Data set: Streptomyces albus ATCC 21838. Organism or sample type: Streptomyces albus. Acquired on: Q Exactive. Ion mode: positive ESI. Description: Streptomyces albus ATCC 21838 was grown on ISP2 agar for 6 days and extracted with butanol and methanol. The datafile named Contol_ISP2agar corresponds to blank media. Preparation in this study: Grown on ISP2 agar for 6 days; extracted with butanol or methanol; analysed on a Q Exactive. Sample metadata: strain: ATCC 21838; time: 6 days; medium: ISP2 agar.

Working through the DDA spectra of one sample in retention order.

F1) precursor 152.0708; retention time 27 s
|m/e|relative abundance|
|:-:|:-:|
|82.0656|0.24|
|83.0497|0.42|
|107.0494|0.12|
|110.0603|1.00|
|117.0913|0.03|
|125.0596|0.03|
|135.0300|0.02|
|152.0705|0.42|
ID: Ion formula C8H10NO2+; adduct and structure open.

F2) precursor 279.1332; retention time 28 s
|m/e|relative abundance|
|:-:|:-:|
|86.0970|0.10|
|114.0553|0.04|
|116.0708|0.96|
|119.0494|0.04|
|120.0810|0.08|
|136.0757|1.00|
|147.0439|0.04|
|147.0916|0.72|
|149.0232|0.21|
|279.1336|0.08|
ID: Diagnostic: 136.0757 tyrosine immonium. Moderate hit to tyrosyl-proline, NC(Cc1ccc(O)cc1)C(=O)N1CCCC1C(=O)O; C14H18N2O4 as [M+H]+. The formula is firmer than the structure.

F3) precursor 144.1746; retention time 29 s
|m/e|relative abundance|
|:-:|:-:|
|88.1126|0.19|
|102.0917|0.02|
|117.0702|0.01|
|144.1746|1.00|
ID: Likely formula C9H21N ([M+H]+, ion C9H22N+).

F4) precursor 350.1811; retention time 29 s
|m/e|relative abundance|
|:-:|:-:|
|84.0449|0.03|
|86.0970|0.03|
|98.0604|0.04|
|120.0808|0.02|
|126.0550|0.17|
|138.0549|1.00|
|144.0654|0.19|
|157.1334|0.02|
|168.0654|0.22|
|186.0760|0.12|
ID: Assigned ions: 186.0760 C8H12NO4+, 168.0654 C8H10NO3+, 144.0654 C6H10NO3+, 138.0549 C7H8NO2+, 126.0550 C6H8NO2+, 98.0604 C5H8NO+. Likely formula C15H27NO8 ([M+H]+, ion C15H28NO8+). Class: Organooxygen compounds.

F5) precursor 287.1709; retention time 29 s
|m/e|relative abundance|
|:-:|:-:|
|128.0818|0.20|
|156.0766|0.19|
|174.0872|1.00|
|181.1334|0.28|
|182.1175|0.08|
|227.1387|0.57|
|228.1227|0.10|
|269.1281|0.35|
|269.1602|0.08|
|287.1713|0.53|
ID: Main product ions: 227.1387 C11H19N2O3+, 181.1334 C10H17N2O+, 174.0872 C6H12N3O3+, 128.0818 C5H10N3O+. Likely formula C12H22N4O4 ([M+H]+, ion C12H23N4O4+).

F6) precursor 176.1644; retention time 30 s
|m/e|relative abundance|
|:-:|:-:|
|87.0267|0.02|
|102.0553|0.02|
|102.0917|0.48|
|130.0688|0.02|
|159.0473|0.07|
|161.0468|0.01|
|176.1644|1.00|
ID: Likely formula C9H21NO2 ([M+H]+, ion C9H22NO2+).

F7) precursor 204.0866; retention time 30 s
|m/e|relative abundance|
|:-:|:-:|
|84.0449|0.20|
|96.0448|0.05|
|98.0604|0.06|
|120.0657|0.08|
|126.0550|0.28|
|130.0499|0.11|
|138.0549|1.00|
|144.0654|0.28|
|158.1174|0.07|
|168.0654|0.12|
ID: Fragment formulas: 138.0549 C7H8NO2+, 126.0550 C6H8NO2+. C8H15NO6, seen as [M+H-H2O]+. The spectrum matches N-acetylglucosamine, CC(=O)NC1C(O)OC(CO)C(O)C1O (MSI level 2). The isomer N-Acetyl-D-Mannosamine (CC(O)=NC(C=O)C(O)C(O)C(O)CO) fits about as well.

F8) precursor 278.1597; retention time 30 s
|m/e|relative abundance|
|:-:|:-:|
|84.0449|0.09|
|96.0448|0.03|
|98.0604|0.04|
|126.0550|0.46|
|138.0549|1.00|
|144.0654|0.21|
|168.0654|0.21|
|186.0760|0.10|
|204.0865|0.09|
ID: Main product ions: 144.0654 C6H10NO3+, 138.0549 C7H8NO2+, 126.0550 C6H8NO2+, 84.0449 C4H6NO+. Likely formula C12H23NO6 ([M+H]+, ion C12H24NO6+).
Possible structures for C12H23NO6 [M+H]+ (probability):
  CCCCOC1OC(CO)C(O)C(O)C1NC(C)=O 0.07
  CCC(C)OC1OC(CO)C(O)C(O)C1NC(C)=O 0.06
  not listed 0.87
